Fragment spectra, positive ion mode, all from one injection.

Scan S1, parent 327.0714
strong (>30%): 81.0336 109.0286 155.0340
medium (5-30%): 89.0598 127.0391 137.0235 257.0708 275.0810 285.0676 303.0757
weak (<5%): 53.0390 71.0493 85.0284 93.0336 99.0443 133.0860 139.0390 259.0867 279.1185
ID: Best ion formula, uncertain: C14H15O9+. tR 2.1 min.
Annotated peaks: 81.0336: C5H5O+; 85.0284: C4H5O2+; 89.0598: C4H9O2+; 109.0286: C6H5O2+; 127.0391: C6H7O3+; 137.0235: C7H5O3+; 155.0340: C7H7O4+

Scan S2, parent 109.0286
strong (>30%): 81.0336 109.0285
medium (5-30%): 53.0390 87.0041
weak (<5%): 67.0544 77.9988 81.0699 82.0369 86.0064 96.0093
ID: The ion is C6H5O2+. tR 2.2 min.
Possible structures (probability): 1,4-benzoquinone, O=C1C=CC(=O)C=C1 as [M+H]+: 0.27; 5-Hydroxymethyl-2-furancarboxaldehyde, O=Cc1ccc(CO)o1 as [M+H-H2O]+: 0.10; 1,2-Benzoquinone, O=C1C=CC=CC1=O as [M+H]+: 0.06; none of these: 0.57
Annotated peaks: 53.0390: C4H5+; 81.0336: C5H5O+; 109.0285: C6H5O2+ precursor

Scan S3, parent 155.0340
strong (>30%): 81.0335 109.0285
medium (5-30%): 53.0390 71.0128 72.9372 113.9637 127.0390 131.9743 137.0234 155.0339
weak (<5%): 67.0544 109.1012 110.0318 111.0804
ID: The ion is C7H7O4+. tR 2.2 min.
Annotated peaks: 53.0390: C4H5+; 67.0544: C5H7+; 71.0128: C3H3O2+; 81.0335: C5H5O+; 109.0285: C6H5O2+; 127.0390: C6H7O3+; 137.0234: C7H5O3+; 155.0339: C7H7O4+ precursor

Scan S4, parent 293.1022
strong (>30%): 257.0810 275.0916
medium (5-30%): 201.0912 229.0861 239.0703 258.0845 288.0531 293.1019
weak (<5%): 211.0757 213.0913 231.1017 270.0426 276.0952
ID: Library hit: Altenuene; C15H16O6; [M+H]+; C12(C)CC(O)C(O)C=C1c1cc(OC)cc(O)c1C(=O)O2. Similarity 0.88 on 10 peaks. tR 2.2 min.
Annotated peaks: 213.0913: C14H13O2+; 229.0861: C14H13O3+; 231.1017: C14H15O3+; 239.0703: C15H11O3+; 257.0810: C15H13O4+; 275.0916: C15H15O5+; 293.1019: C15H17O6+ precursor

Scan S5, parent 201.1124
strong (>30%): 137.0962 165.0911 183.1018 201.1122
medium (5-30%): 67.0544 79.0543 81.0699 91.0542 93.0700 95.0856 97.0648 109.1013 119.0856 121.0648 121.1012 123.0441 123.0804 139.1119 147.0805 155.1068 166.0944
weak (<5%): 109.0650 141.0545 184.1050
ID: The ion is C10H17O4+. tR 2.2 min.
Annotated peaks: 67.0544: C5H7+; 79.0543: C6H7+; 81.0699: C6H9+; 91.0542: C7H7+; 93.0700: C7H9+; 95.0856: C7H11+; 97.0648: C6H9O+; 109.1013: C8H13+; 119.0856: C9H11+; 121.0648: C8H9O+; 121.1012: C9H13+; 123.0441: C7H7O2+; 123.0804: C8H11O+; 137.0962: C9H13O+; 139.1119: C9H15O+; 147.0805: C10H11O+; 155.1068: C9H15O2+; 165.0911: C10H13O2+; 183.1018: C10H15O3+; 201.1122: C10H17O4+ precursor

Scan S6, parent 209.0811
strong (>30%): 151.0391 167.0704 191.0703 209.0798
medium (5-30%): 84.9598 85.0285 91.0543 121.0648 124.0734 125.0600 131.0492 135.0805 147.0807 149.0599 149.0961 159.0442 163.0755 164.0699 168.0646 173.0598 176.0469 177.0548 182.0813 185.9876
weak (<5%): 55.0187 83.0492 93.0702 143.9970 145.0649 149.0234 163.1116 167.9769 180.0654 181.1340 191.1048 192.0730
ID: The ion is C11H13O4+. tR 2.2 min.
Annotated peaks: 55.0187: C3H3O+; 83.0492: C5H7O+; 85.0285: C4H5O2+; 91.0543: C7H7+; 93.0702: C7H9+; 121.0648: C8H9O+; 125.0600: C7H9O2+; 131.0492: C9H7O+; 135.0805: C9H11O+; 145.0649: C10H9O+; 147.0807: C10H11O+; 149.0234: C8H5O3+; 149.0599: C9H9O2+; 151.0391: C8H7O3+; 159.0442: C10H7O2+; 163.0755: C10H11O2+; 167.0704: C9H11O3+; 173.0598: C11H9O2+; 176.0469: C10H8O3+•; 177.0548: C10H9O3+; 191.0703: C11H11O3+; 209.0798: C11H13O4+ precursor

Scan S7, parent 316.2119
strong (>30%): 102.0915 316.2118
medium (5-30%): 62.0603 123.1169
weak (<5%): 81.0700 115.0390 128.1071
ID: Likely formula C16H29NO5 ([M+H]+, ion C16H30NO5+). tR 2.2 min.
Possible structures for C16H29NO5 [M+H]+ (probability): COC(=O)CCC(=O)OCCN1C(C)(C)CC(O)CC1(C)C: 0.11; CC1(C)CC(OC(=O)CCCC(=O)O)CC(C)(C)N1CCO (in silico): 0.03; COC(=O)CCC(=O)OC1CC(C)(C)N(CCO)C(C)(C)C1 (in silico): 0.03; none of these: 0.83
Annotated peaks: 62.0603: C2H8NO+; 81.0700: C6H9+; 102.0915: C5H12NO+; 123.1169: C9H15+; 316.2118: C16H30NO5+ precursor

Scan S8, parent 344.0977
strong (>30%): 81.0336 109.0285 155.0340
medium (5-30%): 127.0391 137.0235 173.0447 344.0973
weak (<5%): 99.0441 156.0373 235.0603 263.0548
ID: The ion is C14H18NO9+. tR 2.2 min.
Annotated peaks: 81.0336: C5H5O+; 109.0285: C6H5O2+; 127.0391: C6H7O3+; 137.0235: C7H5O3+; 155.0340: C7H7O4+; 173.0447: C7H9O5+; 263.0548: C13H11O6+; 344.0973: C14H18NO9+ precursor

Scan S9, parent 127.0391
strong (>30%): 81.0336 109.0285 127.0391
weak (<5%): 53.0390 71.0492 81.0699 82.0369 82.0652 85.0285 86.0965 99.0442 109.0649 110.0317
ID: The ion is C6H7O3+. tR 2.2 min.
Annotated peaks: 53.0390: C4H5+; 71.0492: C4H7O+; 81.0336: C5H5O+; 85.0285: C4H5O2+; 99.0442: C5H7O2+; 109.0285: C6H5O2+; 127.0391: C6H7O3+ precursor

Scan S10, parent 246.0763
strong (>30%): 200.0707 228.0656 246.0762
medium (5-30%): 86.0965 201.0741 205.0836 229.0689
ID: Likely formula C13H11NO4 ([M+H]+, ion C13H12NO4+). tR 2.2 min.
Annotated peaks: 200.0707: C12H10NO2+; 228.0656: C13H10NO3+; 246.0762: C13H12NO4+ precursor

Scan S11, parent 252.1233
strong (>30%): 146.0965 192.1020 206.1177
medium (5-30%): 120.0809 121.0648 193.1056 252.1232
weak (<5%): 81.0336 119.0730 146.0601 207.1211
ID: Likely formula C13H17NO4 ([M+H]+, ion C13H18NO4+). tR 2.3 min.
Possible structures for C13H17NO4 [M+H]+ (probability): COC(=O)C(C)NC(Cc1ccccc1)C(=O)O (in silico): 0.10; 1-methyl hydrogen 3-phenyl-2(s),2'(s)-iminodipropionate, COC(=O)C(Cc1ccccc1)NC(C)C(=O)O: 0.08; CC(CC(=O)O)NC(Cc1ccccc1)C(=O)O (in silico): 0.04; none of these: 0.78
Annotated peaks: 81.0336: C5H5O+; 120.0809: C8H10N+; 121.0648: C8H9O+; 146.0601: C9H8NO+; 146.0965: C10H12N+; 192.1020: C11H14NO2+; 206.1177: C12H16NO2+; 252.1232: C13H18NO4+ precursor

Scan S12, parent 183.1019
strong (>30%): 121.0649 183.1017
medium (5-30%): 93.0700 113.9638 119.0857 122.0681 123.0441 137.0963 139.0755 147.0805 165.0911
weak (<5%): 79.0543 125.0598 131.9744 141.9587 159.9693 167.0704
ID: The ion is C10H15O3+. tR 2.3 min.
Annotated peaks: 79.0543: C6H7+; 93.0700: C7H9+; 119.0857: C9H11+; 121.0649: C8H9O+; 123.0441: C7H7O2+; 125.0598: C7H9O2+; 137.0963: C9H13O+; 139.0755: C8H11O2+; 147.0805: C10H11O+; 165.0911: C10H13O2+; 183.1017: C10H15O3+ precursor

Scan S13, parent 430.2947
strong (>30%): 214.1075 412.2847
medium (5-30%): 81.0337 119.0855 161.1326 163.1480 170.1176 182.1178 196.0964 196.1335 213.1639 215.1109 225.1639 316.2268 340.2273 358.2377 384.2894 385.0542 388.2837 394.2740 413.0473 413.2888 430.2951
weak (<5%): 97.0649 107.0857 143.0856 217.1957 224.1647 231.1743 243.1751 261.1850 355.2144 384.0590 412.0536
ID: C26H39NO4, [M+H]+, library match (level 2). SMILES Cn1c(O)c(C(=O)C2C3C(C)CC(C)CC3C=CC2C2(C)OC2C)c(O)c1C(C)CC. tR 2.3 min.
Annotated peaks: 97.0649: C6H9O+; 107.0857: C8H11+; 119.0855: C9H11+; 143.0856: C11H11+; 161.1326: C12H17+; 163.1480: C12H19+; 170.1176: C9H16NO2+ from *c1c(O)c(C(C)CC)n(C)c1O; 182.1178: C10H16NO2+; 196.0964: C10H14NO3+ from *C(=O)c1c(O)c(C(C)CC)n(C)c1O; 196.1335: C11H18NO2+; 213.1639: C16H21+; 214.1075: C10H16NO4+; 217.1957: C16H25+; 224.1647: C13H22NO2+; 225.1639: C17H21+; 231.1743: C16H23O+; 243.1751: C17H23O+; 261.1850: C17H25O2+ from *C(=O)C1C2C(C)CC(C)CC2C=CC1C1(C)OC1C; 316.2268: C20H30NO2+; 340.2273: C22H30NO2+; 358.2377: C22H32NO3+ from *C1C=CC2CC(C)CC(C)C2C1C(=O)c1c(O)c(C(C)CC)n(C)c1O; 384.2894: C25H38NO2+; 388.2837: C24H38NO3+; 394.2740: C26H36NO2+; 412.2847: C26H38NO3+; 430.2951: C26H40NO4+ precursor

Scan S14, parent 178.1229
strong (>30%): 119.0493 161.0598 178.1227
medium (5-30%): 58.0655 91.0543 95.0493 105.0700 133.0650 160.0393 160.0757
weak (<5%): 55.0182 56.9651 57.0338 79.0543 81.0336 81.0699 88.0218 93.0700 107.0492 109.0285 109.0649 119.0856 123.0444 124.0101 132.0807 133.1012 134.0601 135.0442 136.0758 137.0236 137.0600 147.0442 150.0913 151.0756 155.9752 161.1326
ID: The ion is C11H16NO+. tR 2.3 min.
Possible structures for C11H16NO [M]+ (probability): (2-formylphenyl)methyl-trimethylazanium, C[N+](C)(C)Cc1ccccc1C=O: 0.25; trimethyl(phenacyl)azanium, C[N+](C)(C)CC(=O)c1ccccc1: 0.04; (3-formylphenyl)methyl-trimethylazanium, C[N+](C)(C)Cc1cccc(C=O)c1: 0.03; none of these: 0.68
Annotated peaks: 55.0182: C3H3O+; 57.0338: C3H5O+; 58.0655: C3H8N+; 79.0543: C6H7+; 81.0336: C5H5O+; 81.0699: C6H9+; 91.0543: C7H7+; 93.0700: C7H9+; 95.0493: C6H7O+; 105.0700: C8H9+; 107.0492: C7H7O+; 109.0649: C7H9O+; 119.0493: C8H7O+; 119.0856: C9H11+; 132.0807: C9H10N+; 133.0650: C9H9O+; 133.1012: C10H13+; 134.0601: C8H8NO+; 136.0758: C8H10NO+; 150.0913: C9H12NO+; 178.1227: C11H16NO+ precursor

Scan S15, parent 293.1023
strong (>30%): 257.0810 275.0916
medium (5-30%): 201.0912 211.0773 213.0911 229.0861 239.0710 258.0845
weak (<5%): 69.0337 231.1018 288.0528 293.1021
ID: Level 2: Altenuene | C15H16O6 | [M+H]+ | COc1cc(O)c2c(c1)C1=CC(O)C(O)CC1(C)OC2=O. tR 2.4 min.
Annotated peaks: 69.0337: C4H5O+; 201.0912: C13H13O2+; 213.0911: C14H13O2+; 229.0861: C14H13O3+; 231.1018: C14H15O3+; 239.0710: C15H11O3+; 257.0810: C15H13O4+; 275.0916: C15H15O5+; 293.1021: C15H17O6+ precursor

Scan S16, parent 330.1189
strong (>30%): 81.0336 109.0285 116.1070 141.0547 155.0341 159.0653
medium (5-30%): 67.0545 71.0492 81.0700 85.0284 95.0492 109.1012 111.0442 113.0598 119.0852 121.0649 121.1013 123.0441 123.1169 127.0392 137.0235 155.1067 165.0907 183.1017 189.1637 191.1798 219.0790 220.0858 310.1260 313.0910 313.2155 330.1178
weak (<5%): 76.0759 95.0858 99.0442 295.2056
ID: The ion is C14H20NO8+. tR 2.4 min.
Annotated peaks: 67.0545: C5H7+; 71.0492: C4H7O+; 81.0336: C5H5O+; 81.0700: C6H9+; 85.0284: C4H5O2+; 95.0492: C6H7O+; 95.0858: C7H11+; 99.0442: C5H7O2+; 109.0285: C6H5O2+; 109.1012: C8H13+; 111.0442: C6H7O2+; 113.0598: C6H9O2+; 119.0852: C9H11+; 121.0649: C8H9O+; 121.1013: C9H13+; 123.0441: C7H7O2+; 123.1169: C9H15+; 127.0392: C6H7O3+; 137.0235: C7H5O3+; 141.0547: C7H9O3+; 155.0341: C7H7O4+; 155.1067: C9H15O2+; 159.0653: C7H11O4+; 165.0907: C10H13O2+; 183.1017: C10H15O3+; 313.0910: C14H17O8+; 330.1178: C14H20NO8+ precursor

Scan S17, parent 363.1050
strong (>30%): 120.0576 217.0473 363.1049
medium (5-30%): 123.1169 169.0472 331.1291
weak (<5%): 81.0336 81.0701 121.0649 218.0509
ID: Likely formula C16H20O8 ([M+Na]+, ion C16H20NaO8+). tR 2.4 min.
Annotated peaks: 81.0336: C5H5O+; 120.0576: C8H8O+•; 123.1169: C9H15+; 169.0472: C6H10NaO4+; 217.0473: C10H10NaO4+; 363.1049: C16H20NaO8+ precursor

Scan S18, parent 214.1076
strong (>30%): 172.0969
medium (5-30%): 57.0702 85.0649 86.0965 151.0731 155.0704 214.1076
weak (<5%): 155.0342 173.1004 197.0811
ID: The ion is C10H16NO4+. tR 2.4 min.
Annotated peaks: 57.0702: C4H9+; 85.0649: C5H9O+; 86.0965: C5H12N+; 155.0704: C8H11O3+; 172.0969: C8H14NO3+; 214.1076: C10H16NO4+ precursor

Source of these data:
Sample origin: Alternaria
MS platform: Q Exactive
This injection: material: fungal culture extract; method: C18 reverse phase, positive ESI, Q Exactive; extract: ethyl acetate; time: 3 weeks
Dataset: Chemical and Genetic Fungal Diversity
Repository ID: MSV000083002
